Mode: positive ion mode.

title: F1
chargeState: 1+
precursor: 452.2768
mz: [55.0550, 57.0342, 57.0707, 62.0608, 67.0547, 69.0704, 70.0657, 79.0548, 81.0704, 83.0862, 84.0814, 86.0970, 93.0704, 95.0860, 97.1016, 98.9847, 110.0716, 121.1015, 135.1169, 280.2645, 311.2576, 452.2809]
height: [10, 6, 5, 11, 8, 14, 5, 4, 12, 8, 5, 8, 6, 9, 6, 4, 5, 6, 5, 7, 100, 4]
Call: [M+H]+ of LPE 16:1, C21H42NO7P (rule-based lipid annotation). The chain is known only by its carbons and double bonds. tR 168 s.
Peak assignments: 55.0550: C4H7+ | 57.0342: C3H5O+ | 57.0707: C4H9+ | 62.0608: C2H8NO+ | 67.0547: C5H7+ | 69.0704: C5H9+ | 70.0657: C4H8N+ | 81.0704: C6H9+ | 83.0862: C6H11+ | 84.0814: C5H10N+ | 93.0704: C7H9+ | 95.0860: C7H11+ | 97.1016: C7H13+ | 121.1015: C9H13+ | 135.1169: C10H15+ | 280.2645: C18H34NO+ | 311.2576: C19H35O3+ | 452.2809: C21H43NO7P+ (precursor)

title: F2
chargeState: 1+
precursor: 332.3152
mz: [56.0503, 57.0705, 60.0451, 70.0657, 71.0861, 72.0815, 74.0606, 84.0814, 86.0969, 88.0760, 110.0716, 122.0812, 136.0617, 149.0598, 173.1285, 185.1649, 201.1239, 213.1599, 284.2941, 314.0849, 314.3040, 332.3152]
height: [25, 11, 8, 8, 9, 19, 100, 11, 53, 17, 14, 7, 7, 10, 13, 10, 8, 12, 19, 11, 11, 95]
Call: Best ion formula, uncertain: C19H42NO3+. tR 168 s.
Peak assignments: 56.0503: C3H6N+ | 57.0705: C4H9+ | 60.0451: C2H6NO+ | 70.0657: C4H8N+ | 71.0861: C5H11+ | 72.0815: C4H10N+ | 74.0606: C3H8NO+ | 84.0814: C5H10N+ | 86.0969: C5H12N+ | 88.0760: C4H10NO+ | 122.0812: C4H12NO3+ | 284.2941: C18H38NO+ (loss of CH4O2) | 332.3152: C19H42NO3+ (precursor)

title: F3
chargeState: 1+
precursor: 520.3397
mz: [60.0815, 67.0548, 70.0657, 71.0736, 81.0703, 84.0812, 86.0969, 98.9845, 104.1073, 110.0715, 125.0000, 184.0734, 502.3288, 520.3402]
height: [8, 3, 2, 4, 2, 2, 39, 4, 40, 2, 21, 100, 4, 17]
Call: lysophosphatidylcholine; LPC 18:2; C26H50NO7P; [M+H]+. tR 171 s.
Peak assignments: 60.0815: C3H10N+ | 86.0969: C5H12N+ | 104.1073: C5H14NO+ | 125.0000: C2H6O4P+ | 184.0734: C5H15NO4P+ | 520.3402: C26H51NO7P+ (precursor)

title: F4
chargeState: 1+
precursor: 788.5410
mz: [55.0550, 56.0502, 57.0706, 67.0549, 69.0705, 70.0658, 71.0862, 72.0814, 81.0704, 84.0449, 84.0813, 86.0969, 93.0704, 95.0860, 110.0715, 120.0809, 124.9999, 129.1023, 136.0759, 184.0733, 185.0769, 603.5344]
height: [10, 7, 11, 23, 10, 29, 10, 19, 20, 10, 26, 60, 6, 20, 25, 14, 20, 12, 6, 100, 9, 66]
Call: Lipid: PS 36:2 (C42H78NO10P, [M+H]+). tR 172 s.
Peak assignments: 55.0550: C4H7+ | 56.0502: C3H6N+ | 57.0706: C4H9+ | 67.0549: C5H7+ | 69.0705: C5H9+ | 70.0658: C4H8N+ | 71.0862: C5H11+ | 72.0814: C4H10N+ | 81.0704: C6H9+ | 84.0449: C4H6NO+ | 84.0813: C5H10N+ | 93.0704: C7H9+ | 95.0860: C7H11+ | 120.0809: C8H10N+ | 136.0759: C8H10NO+ | 603.5344: C39H71O4+

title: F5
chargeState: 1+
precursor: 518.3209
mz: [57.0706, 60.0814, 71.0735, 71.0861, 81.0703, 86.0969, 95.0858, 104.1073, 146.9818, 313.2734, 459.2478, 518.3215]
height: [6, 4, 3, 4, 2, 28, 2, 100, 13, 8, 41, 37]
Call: Lipid LPC 16:0 (C24H50NO7P, [M+Na]+), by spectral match. The spectrum gives chain length, not branching or attachment site. tR 173 s.
Peak assignments: 57.0706: C4H9+ | 60.0814: C3H10N+ | 71.0861: C5H11+ | 81.0703: C6H9+ | 86.0969: C5H12N+ | 95.0858: C7H11+ | 104.1073: C5H14NO+ | 146.9818: C2H5NaO4P+ | 313.2734: C19H37O3+ | 459.2478: C21H41NaO7P+ (loss of C3H9N) | 518.3215: C24H50NNaO7P+ (precursor)

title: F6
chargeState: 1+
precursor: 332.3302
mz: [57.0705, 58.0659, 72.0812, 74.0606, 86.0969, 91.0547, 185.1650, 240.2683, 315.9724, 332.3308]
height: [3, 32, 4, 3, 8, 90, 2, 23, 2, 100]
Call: Benzyl-dimethyl-tetradecylammonium, CCCCCCCCCCCCCC[N+](C)(C)Cc1ccccc1 or a close isomer (C23H42N, [M]+). tR 176 s.
Possible structures for C23H42N [M]+ (probability): Benzyl-dimethyl-tetradecylammonium, CCCCCCCCCCCCCC[N+](C)(C)Cc1ccccc1 0.93 | other 0.07
Peak assignments: 58.0659: C3H8N+ | 72.0812: C4H10N+ | 86.0969: C5H12N+ | 91.0547: C7H7+ | 240.2683: C16H34N+ (loss of C7H8) | 332.3308: C23H42N+ (precursor)

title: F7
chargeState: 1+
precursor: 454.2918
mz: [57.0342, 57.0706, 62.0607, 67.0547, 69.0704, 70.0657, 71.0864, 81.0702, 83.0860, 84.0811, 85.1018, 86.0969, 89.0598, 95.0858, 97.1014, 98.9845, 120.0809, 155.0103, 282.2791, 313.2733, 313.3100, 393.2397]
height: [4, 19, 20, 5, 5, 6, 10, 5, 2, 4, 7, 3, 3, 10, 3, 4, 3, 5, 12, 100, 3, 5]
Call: [M+H]+ of LPE 16:0, C21H44NO7P (rule-based lipid annotation). tR 179 s.
Peak assignments: 57.0342: C3H5O+ | 57.0706: C4H9+ | 62.0607: C2H8NO+ | 67.0547: C5H7+ | 69.0704: C5H9+ | 70.0657: C4H8N+ | 71.0864: C5H11+ | 81.0702: C6H9+ | 84.0811: C5H10N+ | 85.1018: C6H13+ | 95.0858: C7H11+ | 155.0103: C3H8O5P+ | 282.2791: C18H36NO+ | 313.2733: C19H37O3+ | 393.2397: C19H38O6P+ (loss of C2H7NO)

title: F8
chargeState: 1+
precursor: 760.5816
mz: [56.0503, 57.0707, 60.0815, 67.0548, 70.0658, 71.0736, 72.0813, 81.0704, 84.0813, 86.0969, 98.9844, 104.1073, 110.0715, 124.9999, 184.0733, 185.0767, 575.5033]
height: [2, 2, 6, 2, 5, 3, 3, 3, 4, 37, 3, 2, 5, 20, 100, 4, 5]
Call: Level 3: PC 34:1 | C42H82NO8P | [M+H]+. tR 180 s.
Peak assignments: 60.0815: C3H10N+ | 70.0658: C4H8N+ | 86.0969: C5H12N+ | 124.9999: C2H6O4P+ | 184.0733: C5H15NO4P+ | 575.5033: C37H67O4+

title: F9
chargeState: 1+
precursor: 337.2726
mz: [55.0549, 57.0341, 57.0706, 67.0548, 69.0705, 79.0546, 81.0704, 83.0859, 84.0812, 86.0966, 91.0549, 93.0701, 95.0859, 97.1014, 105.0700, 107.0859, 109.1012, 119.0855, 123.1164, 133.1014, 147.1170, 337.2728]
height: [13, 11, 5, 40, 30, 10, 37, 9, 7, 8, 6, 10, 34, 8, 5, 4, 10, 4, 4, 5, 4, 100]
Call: The ion is best explained as C21H37O3+. tR 186 s.
Peak assignments: 55.0549: C4H7+ | 57.0341: C3H5O+ | 57.0706: C4H9+ | 67.0548: C5H7+ | 69.0705: C5H9+ | 79.0546: C6H7+ | 81.0704: C6H9+ | 83.0859: C6H11+ | 91.0549: C7H7+ | 93.0701: C7H9+ | 95.0859: C7H11+ | 97.1014: C7H13+ | 105.0700: C8H9+ | 107.0859: C8H11+ | 109.1012: C8H13+ | 119.0855: C9H11+ | 123.1164: C9H15+ | 133.1014: C10H13+ | 147.1170: C11H15+ | 337.2728: C21H37O3+ (precursor)

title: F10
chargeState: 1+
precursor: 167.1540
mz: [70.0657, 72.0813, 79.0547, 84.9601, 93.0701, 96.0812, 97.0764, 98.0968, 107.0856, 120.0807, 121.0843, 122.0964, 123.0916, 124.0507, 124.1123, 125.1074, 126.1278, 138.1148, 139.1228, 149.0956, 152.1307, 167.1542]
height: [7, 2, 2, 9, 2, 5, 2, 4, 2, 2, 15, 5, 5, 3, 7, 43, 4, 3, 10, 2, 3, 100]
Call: Ion formula C10H19N2+; adduct and structure open. tR 186 s.
Peak assignments: 70.0657: C4H8N+ (loss of C6H11N) | 72.0813: C4H10N+ (loss of C6H9N) | 79.0547: C6H7+ (loss of C4H12N2) | 93.0701: C7H9+ (loss of C3H10N2) | 96.0812: C6H10N+ (loss of C4H9N) | 97.0764: C5H9N2+ (loss of C5H10) | 98.0968: C6H12N+ (loss of C4H7N) | 107.0856: C8H11+ (loss of C2H8N2) | 122.0964: C8H12N+ (loss of C2H7N) | 123.0916: C7H11N2+ (loss of C3H8) | 124.1123: C8H14N+ (loss of C2H5N) | 125.1074: C7H13N2+ (loss of C3H6) | 126.1278: C8H16N+ (loss of C2H3N) | 139.1228: C8H15N2+ (loss of C2H4) | 167.1542: C10H19N2+ (precursor)

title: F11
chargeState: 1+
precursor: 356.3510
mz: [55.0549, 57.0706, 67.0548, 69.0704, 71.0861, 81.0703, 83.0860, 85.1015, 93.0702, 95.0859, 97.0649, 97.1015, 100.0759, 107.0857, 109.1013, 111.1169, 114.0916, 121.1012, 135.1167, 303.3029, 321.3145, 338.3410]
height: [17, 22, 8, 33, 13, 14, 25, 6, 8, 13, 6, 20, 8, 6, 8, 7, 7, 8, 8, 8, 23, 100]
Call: Ion formula C22H46NO2+; adduct and structure open. Likely class: Fatty Acyls. tR 189 s.
Peak assignments: 55.0549: C4H7+ | 57.0706: C4H9+ | 67.0548: C5H7+ | 69.0704: C5H9+ | 71.0861: C5H11+ | 81.0703: C6H9+ | 83.0860: C6H11+ | 85.1015: C6H13+ | 93.0702: C7H9+ | 95.0859: C7H11+ | 97.0649: C6H9O+ | 97.1015: C7H13+ | 100.0759: C5H10NO+ | 107.0857: C8H11+ | 109.1013: C8H13+ | 111.1169: C8H15+ | 114.0916: C6H12NO+ | 121.1012: C9H13+ | 135.1167: C10H15+ | 321.3145: C22H41O+ (loss of H2O + NH3) | 338.3410: C22H44NO+ (loss of H2O)

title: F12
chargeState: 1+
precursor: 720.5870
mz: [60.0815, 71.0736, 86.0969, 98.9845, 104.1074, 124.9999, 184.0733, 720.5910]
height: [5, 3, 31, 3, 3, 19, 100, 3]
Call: Lipid: PC O-32:0 (C40H82NO7P, [M+H]+). Sum composition; the individual chains are not resolved. tR 190 s.
Peak assignments: 60.0815: C3H10N+ | 86.0969: C5H12N+ | 124.9999: C2H6O4P+ | 184.0733: C5H15NO4P+ | 720.5910: C40H83NO7P+ (precursor)

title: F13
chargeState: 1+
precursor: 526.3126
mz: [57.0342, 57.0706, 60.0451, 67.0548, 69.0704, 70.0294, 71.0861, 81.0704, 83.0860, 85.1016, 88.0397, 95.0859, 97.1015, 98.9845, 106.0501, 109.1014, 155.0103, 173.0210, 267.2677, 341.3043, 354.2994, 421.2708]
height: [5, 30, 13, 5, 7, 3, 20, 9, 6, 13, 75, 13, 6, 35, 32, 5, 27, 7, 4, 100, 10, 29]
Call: [M+H]+ of LPS 18:0, C24H48NO9P. tR 191 s.
Peak assignments: 57.0342: C3H5O+ | 57.0706: C4H9+ | 60.0451: C2H6NO+ | 67.0548: C5H7+ | 69.0704: C5H9+ | 71.0861: C5H11+ | 81.0704: C6H9+ | 83.0860: C6H11+ | 85.1016: C6H13+ | 88.0397: C3H6NO2+ | 95.0859: C7H11+ | 97.1015: C7H13+ | 98.9845: H4O4P+ | 106.0501: C3H8NO3+ | 109.1014: C8H13+ | 155.0103: C3H8O5P+ | 173.0210: C3H10O6P+ | 267.2677: C18H35O+ | 341.3043: C21H41O3+ | 421.2708: C21H42O6P+

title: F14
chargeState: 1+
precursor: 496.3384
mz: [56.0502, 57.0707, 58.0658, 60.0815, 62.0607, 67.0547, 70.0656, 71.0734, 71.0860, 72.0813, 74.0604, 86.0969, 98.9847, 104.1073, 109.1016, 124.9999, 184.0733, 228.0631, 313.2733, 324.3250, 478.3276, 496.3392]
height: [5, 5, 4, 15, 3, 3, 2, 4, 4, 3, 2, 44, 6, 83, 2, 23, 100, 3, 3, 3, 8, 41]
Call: LPC 16:0, C24H50NO7P, [M+H]+; lysophosphatidylcholine by its class-specific fragments. Branching and the place of the chain on the backbone are not determined. tR 192 s.
Peak assignments: 56.0502: C3H6N+ | 57.0707: C4H9+ | 58.0658: C3H8N+ | 60.0815: C3H10N+ | 86.0969: C5H12N+ | 98.9847: H4O4P+ | 104.1073: C5H14NO+ | 124.9999: C2H6O4P+ | 184.0733: C5H15NO4P+ | 496.3392: C24H51NO7P+ (precursor)

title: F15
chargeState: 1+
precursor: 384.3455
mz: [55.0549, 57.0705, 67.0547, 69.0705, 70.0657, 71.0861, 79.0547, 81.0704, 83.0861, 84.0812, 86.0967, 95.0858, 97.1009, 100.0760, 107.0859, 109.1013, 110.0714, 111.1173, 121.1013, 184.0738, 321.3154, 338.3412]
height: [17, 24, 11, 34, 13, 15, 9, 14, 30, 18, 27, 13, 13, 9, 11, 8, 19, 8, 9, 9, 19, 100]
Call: Ion C23H46NO3+, likely [M+H]+ of C23H45NO3; structure open. tR 194 s.
Peak assignments: 55.0549: C4H7+ | 57.0705: C4H9+ | 67.0547: C5H7+ | 69.0705: C5H9+ | 70.0657: C4H8N+ | 71.0861: C5H11+ | 79.0547: C6H7+ | 81.0704: C6H9+ | 83.0861: C6H11+ | 84.0812: C5H10N+ | 86.0967: C5H12N+ | 95.0858: C7H11+ | 97.1009: C7H13+ | 100.0760: C5H10NO+ | 107.0859: C8H11+ | 109.1013: C8H13+ | 111.1173: C8H15+ | 121.1013: C9H13+ | 321.3154: C22H41O+ (loss of CH5NO2) | 338.3412: C22H44NO+ (loss of CH2O2)

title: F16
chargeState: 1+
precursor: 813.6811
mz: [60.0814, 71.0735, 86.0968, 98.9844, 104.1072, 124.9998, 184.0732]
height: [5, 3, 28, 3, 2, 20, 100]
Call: Fragments are those of a sphingomyelin. Mass fits SM 42:2;O2, C47H93N2O6P, as [M+H]+. tR 197 s.
Peak assignments: 60.0814: C3H10N+ | 86.0968: C5H12N+ | 124.9998: C2H6O4P+ | 184.0732: C5H15NO4P+

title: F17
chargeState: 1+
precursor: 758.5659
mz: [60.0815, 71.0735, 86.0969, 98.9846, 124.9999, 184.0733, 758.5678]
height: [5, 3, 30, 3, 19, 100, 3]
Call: phosphatidylcholine; PC 34:2; C42H80NO8P; [M+H]+. Sum composition; the individual chains are not resolved. tR 198 s.
Peak assignments: 60.0815: C3H10N+ | 86.0969: C5H12N+ | 124.9999: C2H6O4P+ | 184.0733: C5H15NO4P+ | 758.5678: C42H81NO8P+ (precursor)

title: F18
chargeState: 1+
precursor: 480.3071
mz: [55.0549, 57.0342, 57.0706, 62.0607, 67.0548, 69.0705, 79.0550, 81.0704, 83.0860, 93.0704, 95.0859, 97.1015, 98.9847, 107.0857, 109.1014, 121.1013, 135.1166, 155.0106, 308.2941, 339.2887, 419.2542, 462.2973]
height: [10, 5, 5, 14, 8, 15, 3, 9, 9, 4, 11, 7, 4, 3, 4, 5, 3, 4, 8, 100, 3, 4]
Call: Level 3: LPE 18:1 | C23H46NO7P | [M+H]+. Double-bond position and branching are not determined. tR 198 s.
Peak assignments: 55.0549: C4H7+ | 57.0342: C3H5O+ | 57.0706: C4H9+ | 62.0607: C2H8NO+ | 67.0548: C5H7+ | 69.0705: C5H9+ | 81.0704: C6H9+ | 83.0860: C6H11+ | 93.0704: C7H9+ | 95.0859: C7H11+ | 97.1015: C7H13+ | 109.1014: C8H13+ | 121.1013: C9H13+ | 308.2941: C20H38NO+ | 339.2887: C21H39O3+ | 462.2973: C23H45NO6P+ (loss of H2O)

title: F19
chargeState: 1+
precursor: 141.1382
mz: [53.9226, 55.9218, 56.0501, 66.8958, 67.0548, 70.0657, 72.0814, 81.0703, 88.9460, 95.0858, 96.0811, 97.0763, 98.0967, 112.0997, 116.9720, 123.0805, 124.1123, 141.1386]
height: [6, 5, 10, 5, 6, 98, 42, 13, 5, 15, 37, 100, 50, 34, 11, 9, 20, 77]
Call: Ion formula C8H17N2+; adduct and structure open. tR 198 s.
Peak assignments: 56.0501: C3H6N+ (loss of C5H11N) | 67.0548: C5H7+ (loss of C3H10N2) | 70.0657: C4H8N+ (loss of C4H9N) | 72.0814: C4H10N+ (loss of C4H7N) | 81.0703: C6H9+ (loss of C2H8N2) | 95.0858: C7H11+ (loss of CH6N2) | 96.0811: C6H10N+ (loss of C2H7N) | 97.0763: C5H9N2+ (loss of C3H8) | 98.0967: C6H12N+ (loss of C2H5N) | 124.1123: C8H14N+ (loss of NH3) | 141.1386: C8H17N2+ (precursor)

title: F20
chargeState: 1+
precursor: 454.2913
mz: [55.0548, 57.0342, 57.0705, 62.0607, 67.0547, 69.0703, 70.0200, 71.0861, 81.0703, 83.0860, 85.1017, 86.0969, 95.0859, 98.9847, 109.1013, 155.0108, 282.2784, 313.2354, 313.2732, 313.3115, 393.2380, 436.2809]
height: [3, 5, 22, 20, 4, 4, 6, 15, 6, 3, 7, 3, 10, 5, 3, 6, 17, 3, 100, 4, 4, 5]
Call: LPE 16:0, C21H44NO7P, [M+H]+; lysophosphatidylethanolamine by its class-specific fragments. tR 200 s.
Peak assignments: 57.0342: C3H5O+ | 57.0705: C4H9+ | 62.0607: C2H8NO+ | 67.0547: C5H7+ | 69.0703: C5H9+ | 71.0861: C5H11+ | 81.0703: C6H9+ | 85.1017: C6H13+ | 95.0859: C7H11+ | 98.9847: H4O4P+ | 155.0108: C3H8O5P+ | 313.2732: C19H37O3+

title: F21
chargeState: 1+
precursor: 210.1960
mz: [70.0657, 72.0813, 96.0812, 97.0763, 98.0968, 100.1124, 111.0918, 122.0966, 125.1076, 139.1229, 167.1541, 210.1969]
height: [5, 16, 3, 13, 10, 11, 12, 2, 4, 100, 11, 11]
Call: Ion formula C12H24N3+; adduct and structure open. tR 201 s.
Peak assignments: 70.0657: C4H8N+ | 72.0813: C4H10N+ | 97.0763: C5H9N2+ | 98.0968: C6H12N+ | 100.1124: C6H14N+ | 111.0918: C6H11N2+ (loss of C6H13N) | 139.1229: C8H15N2+ (loss of C4H9N) | 167.1541: C10H19N2+ (loss of C2H5N) | 210.1969: C12H24N3+ (precursor)

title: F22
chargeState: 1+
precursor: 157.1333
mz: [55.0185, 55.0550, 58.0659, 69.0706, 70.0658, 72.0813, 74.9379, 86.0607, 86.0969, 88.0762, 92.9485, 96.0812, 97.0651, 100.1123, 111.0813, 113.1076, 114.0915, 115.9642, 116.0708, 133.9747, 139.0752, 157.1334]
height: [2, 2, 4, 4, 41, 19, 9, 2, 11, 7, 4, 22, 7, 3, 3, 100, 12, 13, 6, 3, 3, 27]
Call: Ion formula C8H17N2O+; adduct and structure open. tR 204 s.
Peak assignments: 58.0659: C3H8N+ (loss of C5H9NO) | 69.0706: C5H9+ (loss of C3H8N2O) | 70.0658: C4H8N+ (loss of C4H9NO) | 72.0813: C4H10N+ (loss of C4H7NO) | 86.0969: C5H12N+ (loss of C3H5NO) | 88.0762: C4H10NO+ (loss of C4H7N) | 96.0812: C6H10N+ (loss of C2H7NO) | 97.0651: C6H9O+ (loss of C2H8N2) | 113.1076: C6H13N2+ (loss of C2H4O) | 114.0915: C6H12NO+ (loss of C2H5N) | 157.1334: C8H17N2O+ (precursor)

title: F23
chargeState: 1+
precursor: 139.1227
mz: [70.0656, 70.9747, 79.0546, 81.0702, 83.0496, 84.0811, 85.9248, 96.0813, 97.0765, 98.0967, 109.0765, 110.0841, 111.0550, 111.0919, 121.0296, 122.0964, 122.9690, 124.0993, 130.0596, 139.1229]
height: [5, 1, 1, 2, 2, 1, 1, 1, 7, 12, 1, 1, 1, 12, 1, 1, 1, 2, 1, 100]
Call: Ion formula C8H15N2+; adduct and structure open. tR 204 s.
Peak assignments: 70.0656: C4H8N+ (loss of C4H7N) | 79.0546: C6H7+ (loss of C2H8N2) | 81.0702: C6H9+ (loss of C2H6N2) | 84.0811: C5H10N+ (loss of C3H5N) | 96.0813: C6H10N+ (loss of C2H5N) | 97.0765: C5H9N2+ (loss of C3H6) | 98.0967: C6H12N+ (loss of C2H3N) | 109.0765: C6H9N2+ (loss of C2H6) | 111.0919: C6H11N2+ (loss of C2H4) | 122.0964: C8H12N+ (loss of NH3) | 139.1229: C8H15N2+ (precursor)

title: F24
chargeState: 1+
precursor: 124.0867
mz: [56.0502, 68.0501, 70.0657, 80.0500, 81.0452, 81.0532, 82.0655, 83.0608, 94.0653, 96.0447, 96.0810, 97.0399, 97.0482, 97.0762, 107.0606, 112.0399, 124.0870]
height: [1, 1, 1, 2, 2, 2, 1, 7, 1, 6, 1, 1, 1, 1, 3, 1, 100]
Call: Ion formula C6H10N3+; adduct and structure open. tR 210 s.
Peak assignments: 56.0502: C3H6N+ (loss of C3H4N2) | 68.0501: C4H6N+ (loss of C2H4N2) | 70.0657: C4H8N+ (loss of C2H2N2) | 80.0500: C5H6N+ (loss of CH4N2) | 81.0452: C4H5N2+ (loss of C2H5N) | 82.0655: C5H8N+ (loss of CH2N2) | 83.0608: C4H7N2+ (loss of C2H3N) | 97.0762: C5H9N2+ (loss of HCN) | 107.0606: C6H7N2+ (loss of NH3) | 124.0870: C6H10N3+ (precursor)

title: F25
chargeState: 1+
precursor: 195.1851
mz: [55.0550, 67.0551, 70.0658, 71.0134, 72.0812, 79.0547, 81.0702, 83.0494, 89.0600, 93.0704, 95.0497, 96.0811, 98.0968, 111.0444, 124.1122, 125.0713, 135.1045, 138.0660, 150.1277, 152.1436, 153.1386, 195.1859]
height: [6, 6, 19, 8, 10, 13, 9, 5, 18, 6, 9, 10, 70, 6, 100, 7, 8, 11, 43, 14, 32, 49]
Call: Ion formula C12H23N2+; adduct and structure open. tR 210 s.
Peak assignments: 55.0550: C4H7+ | 67.0551: C5H7+ | 70.0658: C4H8N+ | 72.0812: C4H10N+ | 79.0547: C6H7+ | 81.0702: C6H9+ | 93.0704: C7H9+ | 96.0811: C6H10N+ (loss of C6H13N) | 98.0968: C6H12N+ (loss of C6H11N) | 124.1122: C8H14N+ (loss of C4H9N) | 150.1277: C10H16N+ (loss of C2H7N) | 152.1436: C10H18N+ (loss of C2H5N) | 153.1386: C9H17N2+ (loss of C3H6) | 195.1859: C12H23N2+ (precursor)

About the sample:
Instrument: Q Exactive Plus
Run type: pooled QC
Method: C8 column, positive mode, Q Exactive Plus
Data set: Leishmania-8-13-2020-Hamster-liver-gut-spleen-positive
